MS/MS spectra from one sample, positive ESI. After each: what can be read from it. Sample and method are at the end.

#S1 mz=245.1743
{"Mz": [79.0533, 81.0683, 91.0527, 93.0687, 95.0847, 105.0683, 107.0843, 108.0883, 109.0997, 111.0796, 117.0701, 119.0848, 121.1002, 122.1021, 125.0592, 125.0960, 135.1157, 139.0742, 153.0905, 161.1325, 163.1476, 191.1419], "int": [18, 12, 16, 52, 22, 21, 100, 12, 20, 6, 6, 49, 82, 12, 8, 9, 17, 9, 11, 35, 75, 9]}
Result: C13H25O4+; most likely C13H24O4 as [M+H]+. No structure assigned. Class: Prenol lipids. (p = 0.95). tR 197 s.
Assigned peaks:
  m/z 191.1419 C13H19O+ loss of 3 H2O
  m/z 163.1476 C12H19+ loss of CH6O4
  m/z 161.1325 C12H17+ loss of CH8O4
  m/z 135.1157 C10H15+
  m/z 125.0960 C8H13O+
  m/z 125.0592 C7H9O2+
  m/z 121.1002 C9H13+
  m/z 119.0848 C9H11+
  m/z 117.0701 C9H9+
  m/z 111.0796 C7H11O+
  m/z 109.0997 C8H13+
  m/z 107.0843 C8H11+
  m/z 105.0683 C8H9+
  m/z 95.0847 C7H11+
  m/z 93.0687 C7H9+
  m/z 91.0527 C7H7+
  m/z 81.0683 C6H9+
  m/z 79.0533 C6H7+

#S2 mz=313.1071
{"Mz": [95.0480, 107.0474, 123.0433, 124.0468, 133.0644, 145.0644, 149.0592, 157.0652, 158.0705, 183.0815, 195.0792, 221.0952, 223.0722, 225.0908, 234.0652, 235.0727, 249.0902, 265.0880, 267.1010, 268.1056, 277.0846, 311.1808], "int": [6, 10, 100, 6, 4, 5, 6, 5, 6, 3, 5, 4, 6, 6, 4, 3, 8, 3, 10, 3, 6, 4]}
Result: Composition C18H17O5+; not identified further. (p = 0.98). tR 201 s.
Assigned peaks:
  m/z 277.0846 C18H13O3+ loss of 2 H2O
  m/z 267.1010 C17H15O3+ loss of CH2O2
  m/z 249.0902 C17H13O2+ loss of CH2O2 + H2O
  m/z 225.0908 C15H13O2+ loss of C3H4O3
  m/z 223.0722 C15H11O2+ loss of C3H6O3
  m/z 221.0952 C16H13O+ loss of C2H4O4
  m/z 195.0792 C14H11O+
  m/z 157.0652 C11H9O+
  m/z 149.0592 C9H9O2+
  m/z 145.0644 C10H9O+
  m/z 133.0644 C9H9O+
  m/z 123.0433 C7H7O2+
  m/z 107.0474 C7H7O+
  m/z 95.0480 C6H7O+

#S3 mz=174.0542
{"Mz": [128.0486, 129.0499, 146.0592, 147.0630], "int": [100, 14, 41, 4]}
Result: Composition C10H8NO2+; not identified further. (p = 1.00). tR 83 s.
Structure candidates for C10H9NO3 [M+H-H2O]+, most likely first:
  30% (2-oxo-2,3-dihydro-1H-indol-3-yl)acetic acid, O=C(O)CC1C(O)=Nc2ccccc21
  70% something else
Assigned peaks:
  m/z 146.0592 C9H8NO+ loss of CO
  m/z 128.0486 C9H6N+ loss of CH2O2

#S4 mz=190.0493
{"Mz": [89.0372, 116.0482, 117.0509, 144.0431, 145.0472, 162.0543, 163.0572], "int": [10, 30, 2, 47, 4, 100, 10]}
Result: Putatively Kynurenic acid (C10H7NO3, [M+H]+): O=C(O)c1cc(=O)c2ccccc2[nH]1 Ambiguous: 1-oxo-1,2-dihydroisoquinoline-3-carboxylic acid (O=C(O)c1cc2ccccc2c(=O)[nH]1) fits too. tR 89 s.
Assigned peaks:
  m/z 162.0543 C9H8NO2+ loss of CO
  m/z 144.0431 C9H6NO+ loss of CH2O2
  m/z 116.0482 C8H6N+ loss of C2H2O3
  m/z 89.0372 C7H5+

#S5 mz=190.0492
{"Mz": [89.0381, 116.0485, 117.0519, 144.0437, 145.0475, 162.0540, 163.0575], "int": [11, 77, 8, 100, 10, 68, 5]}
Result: [M+H]+ of Kynurenic acid (C10H7NO3); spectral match. O=C(O)c1cc(=O)c2ccccc2[nH]1. tR 202 s.
Assigned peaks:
  m/z 162.0540 C9H8NO2+ loss of CO
  m/z 144.0437 C9H6NO+ loss of CH2O2
  m/z 116.0485 C8H6N+ loss of C2H2O3
  m/z 89.0381 C7H5+

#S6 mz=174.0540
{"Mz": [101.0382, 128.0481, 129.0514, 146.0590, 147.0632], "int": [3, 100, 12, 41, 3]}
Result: Composition C10H8NO2+; not identified further. (p = 1.00). tR 79 s.
Structure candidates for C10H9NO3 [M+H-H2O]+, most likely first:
  30% (2-oxo-2,3-dihydro-1H-indol-3-yl)acetic acid, O=C(O)CC1C(O)=Nc2ccccc21
  70% something else
Assigned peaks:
  m/z 146.0590 C9H8NO+ loss of CO
  m/z 128.0481 C9H6N+ loss of CH2O2

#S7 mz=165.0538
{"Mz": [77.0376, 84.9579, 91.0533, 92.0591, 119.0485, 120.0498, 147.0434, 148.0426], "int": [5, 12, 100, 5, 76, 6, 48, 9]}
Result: Composition C9H9O3+; not identified further. Class: Cinnamic acids and derivatives. (p = 1.00). tR 177 s.
Assigned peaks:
  m/z 147.0434 C9H7O2+ loss of H2O
  m/z 119.0485 C8H7O+ loss of CH2O2
  m/z 91.0533 C7H7+ loss of C2H2O3
  m/z 77.0376 C6H5+ loss of C3H4O3

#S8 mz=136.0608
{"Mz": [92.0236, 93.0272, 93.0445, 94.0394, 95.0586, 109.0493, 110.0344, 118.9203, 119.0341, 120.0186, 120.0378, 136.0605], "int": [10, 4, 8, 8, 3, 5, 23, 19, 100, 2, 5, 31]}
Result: Composition C5H6N5+; not identified further. (p = 1.00). tR 16 s.
Assigned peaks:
  m/z 136.0605 C5H6N5+ (precursor)
  m/z 119.0341 C5H3N4+ loss of NH3
  m/z 109.0493 C4H5N4+ loss of HCN
  m/z 94.0394 C4H4N3+ loss of CH2N2
  m/z 92.0236 C4H2N3+ loss of CH4N2

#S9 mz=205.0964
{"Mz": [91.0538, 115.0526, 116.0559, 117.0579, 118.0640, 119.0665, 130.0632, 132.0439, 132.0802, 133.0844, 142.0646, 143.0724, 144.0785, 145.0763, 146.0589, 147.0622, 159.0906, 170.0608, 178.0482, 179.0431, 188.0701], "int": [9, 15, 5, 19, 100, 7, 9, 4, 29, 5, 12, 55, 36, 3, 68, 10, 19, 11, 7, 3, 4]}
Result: Tryptophan, C11H12N2O2, [M+H]+, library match (level 2). SMILES OC(=O)C(N)Cc1c[nH]c2ccccc12. tR 60 s.
Assigned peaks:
  m/z 188.0701 C11H10NO2+ loss of NH3
  m/z 170.0608 C11H8NO+ loss of H2O + NH3
  m/z 159.0906 C10H11N2+ tryptophan immonium
  m/z 146.0589 C9H8NO+ loss of C2H5NO
  m/z 144.0785 C10H10N+ loss of CH3NO2
  m/z 142.0646 C10H8N+ loss of CH5NO2
  m/z 132.0802 C9H10N+ from *Cc1c[nH]c2ccccc12
  m/z 130.0632 C9H8N+ indolylmethyl (quinolinium)
  m/z 118.0640 C8H8N+ from *c1c[nH]c2ccccc12
  m/z 115.0526 C9H7+ loss of C2H6N2O2
  m/z 91.0538 C7H7+

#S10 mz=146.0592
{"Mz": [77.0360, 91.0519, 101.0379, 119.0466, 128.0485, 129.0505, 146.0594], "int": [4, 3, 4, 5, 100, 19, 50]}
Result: Composition C9H8NO+; not identified further. (p = 1.00). tR 181 s.
Assigned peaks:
  m/z 146.0594 C9H8NO+ (precursor)
  m/z 128.0485 C9H6N+ loss of H2O
  m/z 119.0466 C8H7O+ loss of HCN

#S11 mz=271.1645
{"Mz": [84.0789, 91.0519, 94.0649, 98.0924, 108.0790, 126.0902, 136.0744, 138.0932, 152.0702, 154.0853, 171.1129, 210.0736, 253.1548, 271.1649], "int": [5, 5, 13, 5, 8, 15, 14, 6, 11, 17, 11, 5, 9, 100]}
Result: C13H23N2O4+; most likely C13H22N2O4 as [M+H]+. No structure assigned. (p = 0.75). tR 138 s.
Structure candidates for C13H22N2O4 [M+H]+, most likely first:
  10% O=C(O)CCCCN=CCC=NCCCCC(=O)O (in silico)
  90% something else
Assigned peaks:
  m/z 271.1649 C13H23N2O4+ (precursor)
  m/z 253.1548 C13H21N2O3+ loss of H2O
  m/z 171.1129 C8H15N2O2+
  m/z 154.0853 C8H12NO2+
  m/z 152.0702 C8H10NO2+
  m/z 136.0744 C8H10NO+
  m/z 126.0902 C7H12NO+
  m/z 108.0790 C7H10N+
  m/z 94.0649 C6H8N+
  m/z 91.0519 C7H7+
  m/z 84.0789 C5H10N+

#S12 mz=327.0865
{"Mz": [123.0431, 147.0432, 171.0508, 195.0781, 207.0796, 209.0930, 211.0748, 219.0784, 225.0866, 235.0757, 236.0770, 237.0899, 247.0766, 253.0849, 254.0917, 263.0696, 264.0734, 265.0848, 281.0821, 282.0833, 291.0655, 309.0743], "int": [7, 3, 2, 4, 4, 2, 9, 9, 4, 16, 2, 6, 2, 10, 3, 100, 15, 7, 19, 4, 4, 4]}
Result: C18H15O6+; most likely C18H14O6 as [M+H]+. No structure assigned. (p = 0.85). tR 176 s.
Assigned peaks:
  m/z 291.0655 C18H11O4+ loss of 2 H2O
  m/z 281.0821 C17H13O4+ loss of CH2O2
  m/z 265.0848 C17H13O3+ loss of CH2O3
  m/z 263.0696 C17H11O3+ loss of CH2O2 + H2O
  m/z 253.0849 C16H13O3+ loss of C2H2O3
  m/z 237.0899 C16H13O2+ loss of C2H2O4
  m/z 235.0757 C16H11O2+ loss of C2H4O4
  m/z 219.0784 C16H11O+
  m/z 211.0748 C14H11O2+
  m/z 207.0796 C15H11O+
  m/z 195.0781 C14H11O+
  m/z 123.0431 C7H7O2+

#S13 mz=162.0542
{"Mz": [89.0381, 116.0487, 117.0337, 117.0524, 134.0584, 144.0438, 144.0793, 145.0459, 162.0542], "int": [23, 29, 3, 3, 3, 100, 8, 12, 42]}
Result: C9H8NO2+; most likely C9H7NO2 as [M+H]+. No structure assigned. (p = 1.00). tR 80 s.
Structure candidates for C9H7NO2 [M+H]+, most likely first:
  19% 2,4-Quinolinediol, Oc1cc(O)c2ccccc2n1
  6% 2,8-Quinolinediol, O=c1ccc2cccc(O)c2[nH]1
  4% quinoline-2,6-diol, Oc1ccc2nc(O)ccc2c1
  4% 7-hydroxy-1H-quinolin-2-one, O=c1ccc2ccc(O)cc2[nH]1
  67% something else
Assigned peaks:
  m/z 162.0542 C9H8NO2+ (precursor)
  m/z 144.0438 C9H6NO+ loss of H2O
  m/z 116.0487 C8H6N+ loss of CH2O2
  m/z 89.0381 C7H5+ loss of C2H3NO2

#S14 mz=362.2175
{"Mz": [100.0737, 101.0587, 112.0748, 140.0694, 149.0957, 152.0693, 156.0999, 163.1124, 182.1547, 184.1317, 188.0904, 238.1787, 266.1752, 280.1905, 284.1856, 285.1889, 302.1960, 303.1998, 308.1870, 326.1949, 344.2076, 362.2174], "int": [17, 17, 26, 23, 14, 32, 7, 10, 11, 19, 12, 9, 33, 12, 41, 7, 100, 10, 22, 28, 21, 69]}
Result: C17H32NO7+; most likely C17H31NO7 as [M+H]+. No structure assigned. (p = 0.98). tR 181 s.
Assigned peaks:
  m/z 362.2174 C17H32NO7+ (precursor)
  m/z 344.2076 C17H30NO6+ loss of H2O
  m/z 326.1949 C17H28NO5+ loss of 2 H2O
  m/z 308.1870 C17H26NO4+ loss of 3 H2O
  m/z 302.1960 C15H28NO5+ loss of C2H4O2
  m/z 284.1856 C15H26NO4+ loss of C2H6O3
  m/z 280.1905 C16H26NO3+ loss of CH6O4
  m/z 266.1752 C15H24NO3+ loss of C2H8O4
  m/z 238.1787 C14H24NO2+
  m/z 188.0904 C8H14NO4+
  m/z 184.1317 C10H18NO2+
  m/z 182.1547 C11H20NO+
  m/z 163.1124 C11H15O+
  m/z 156.0999 C8H14NO2+
  m/z 152.0693 C8H10NO2+
  m/z 149.0957 C10H13O+
  m/z 140.0694 C7H10NO2+
  m/z 112.0748 C6H10NO+
  m/z 101.0587 C5H9O2+
  m/z 100.0737 C5H10NO+

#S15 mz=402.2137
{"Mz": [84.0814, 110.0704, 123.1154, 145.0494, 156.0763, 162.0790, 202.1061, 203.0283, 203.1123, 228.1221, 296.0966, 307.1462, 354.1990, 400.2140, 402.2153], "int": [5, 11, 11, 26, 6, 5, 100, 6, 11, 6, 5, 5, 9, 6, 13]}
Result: C19H32NO8+; most likely C19H31NO8 as [M+H]+. No structure assigned. (p = 0.95). tR 150 s.
Structure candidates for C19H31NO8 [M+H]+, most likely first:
  22% CC1(C)CC(OC(=O)CCC(=O)O)CC(C)(C)N1CCOC(=O)CCC(=O)O (in silico)
  78% something else
Assigned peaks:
  m/z 228.1221 C11H18NO4+
  m/z 202.1061 C9H16NO4+
  m/z 145.0494 C6H9O4+
  m/z 123.1154 C9H15+
  m/z 84.0814 C5H10N+

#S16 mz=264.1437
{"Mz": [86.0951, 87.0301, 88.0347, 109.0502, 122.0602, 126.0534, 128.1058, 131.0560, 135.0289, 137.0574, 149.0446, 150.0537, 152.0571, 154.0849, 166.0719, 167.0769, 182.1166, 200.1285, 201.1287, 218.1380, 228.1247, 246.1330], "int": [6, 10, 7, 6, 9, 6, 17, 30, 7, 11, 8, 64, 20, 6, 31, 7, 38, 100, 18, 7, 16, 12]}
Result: C11H22NO6+; most likely C11H21NO6 as [M+H]+. No structure assigned. (p = 0.93). tR 26 s.
Structure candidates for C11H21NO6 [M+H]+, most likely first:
  12% CC(C)CC(NCC(=O)C(O)C(O)CO)C(=O)O
  11% CC(C)CC(NCC1(O)OCC(O)C1O)C(=O)O (in silico)
  77% something else
Assigned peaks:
  m/z 246.1330 C11H20NO5+ loss of H2O
  m/z 218.1380 C10H20NO4+ loss of CH2O2
  m/z 200.1285 C10H18NO3+ loss of CH2O2 + H2O
  m/z 182.1166 C10H16NO2+ loss of CH6O4
  m/z 154.0849 C8H12NO2+
  m/z 150.0537 C8H8NO2+
  m/z 149.0446 C5H9O5+
  m/z 137.0574 C8H9O2+
  m/z 135.0289 C4H7O5+
  m/z 128.1058 C7H14NO+
  m/z 126.0534 C6H8NO2+
  m/z 122.0602 C7H8NO+
  m/z 109.0502 C3H9O4+
  m/z 86.0951 C5H12N+

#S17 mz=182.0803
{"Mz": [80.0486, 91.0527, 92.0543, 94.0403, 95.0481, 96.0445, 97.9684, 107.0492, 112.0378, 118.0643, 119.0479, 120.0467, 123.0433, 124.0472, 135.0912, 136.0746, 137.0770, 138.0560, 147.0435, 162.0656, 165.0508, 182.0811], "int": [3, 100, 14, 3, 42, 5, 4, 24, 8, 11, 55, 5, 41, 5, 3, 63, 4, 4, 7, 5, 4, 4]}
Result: Tyrosine, C9H11NO3, [M+H]+, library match (level 2). SMILES NC(Cc1ccc(O)cc1)C(=O)O. tR 20 s.
Assigned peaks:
  m/z 182.0811 C9H12NO3+ (precursor)
  m/z 147.0435 C9H7O2+ loss of H2O + NH3
  m/z 136.0746 C8H10NO+ tyrosine immonium
  m/z 123.0433 C7H7O2+ loss of C2H5NO
  m/z 119.0479 C8H7O+ loss of CH5NO2
  m/z 118.0643 C8H8N+ loss of CH2O2 + H2O
  m/z 107.0492 C7H7O+ hydroxybenzyl
  m/z 95.0481 C6H7O+ from *c1ccc(O)cc1
  m/z 91.0527 C7H7+ benzyl/tropylium

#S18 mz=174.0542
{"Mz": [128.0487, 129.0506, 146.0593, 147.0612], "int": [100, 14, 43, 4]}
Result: Composition C10H8NO2+; not identified further. (p = 1.00). tR 81 s.
Structure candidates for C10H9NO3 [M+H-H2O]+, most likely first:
  30% (2-oxo-2,3-dihydro-1H-indol-3-yl)acetic acid, O=C(O)CC1C(O)=Nc2ccccc21
  70% something else
Assigned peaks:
  m/z 146.0593 C9H8NO+ loss of CO
  m/z 128.0487 C9H6N+ loss of CH2O2

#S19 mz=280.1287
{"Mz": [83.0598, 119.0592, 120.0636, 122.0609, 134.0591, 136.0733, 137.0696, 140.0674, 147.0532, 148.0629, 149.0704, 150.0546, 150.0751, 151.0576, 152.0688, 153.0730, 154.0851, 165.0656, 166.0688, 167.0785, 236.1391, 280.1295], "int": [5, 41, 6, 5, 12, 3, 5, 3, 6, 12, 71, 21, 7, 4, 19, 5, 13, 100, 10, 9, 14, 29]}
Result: Composition C13H18N3O4+; not identified further. (p = 0.93). tR 155 s.
Structure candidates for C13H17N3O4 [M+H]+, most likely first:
  12% Cc1ncc(CO)c(C=NN2CCCC2C(=O)O)c1O (in silico)
  88% something else
Assigned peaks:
  m/z 280.1295 C13H18N3O4+ (precursor)
  m/z 236.1391 C12H18N3O2+ loss of CO2
  m/z 167.0785 C8H11N2O2+
  m/z 165.0656 C8H9N2O2+
  m/z 154.0851 C8H12NO2+
  m/z 152.0688 C8H10NO2+
  m/z 150.0546 C8H8NO2+
  m/z 149.0704 C8H9N2O+
  m/z 147.0532 C8H7N2O+
  m/z 137.0696 C7H9N2O+
  m/z 134.0591 C8H8NO+
  m/z 122.0609 C7H8NO+
  m/z 119.0592 C7H7N2+
  m/z 83.0598 C4H7N2+

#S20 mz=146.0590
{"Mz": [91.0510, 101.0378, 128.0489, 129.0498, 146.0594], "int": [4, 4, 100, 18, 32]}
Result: Composition C9H8NO+; not identified further. Possibly formed in the source. (p = 1.00). tR 85 s.
Assigned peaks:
  m/z 146.0594 C9H8NO+ (precursor)
  m/z 128.0489 C9H6N+ loss of H2O

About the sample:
Species: Ceratotherium simum simum
Mass spectrometer: maXis
Preparation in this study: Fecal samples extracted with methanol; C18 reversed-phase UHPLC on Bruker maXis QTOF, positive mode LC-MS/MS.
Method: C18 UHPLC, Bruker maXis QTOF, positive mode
Material: feces
Extract: methanol
Dataset: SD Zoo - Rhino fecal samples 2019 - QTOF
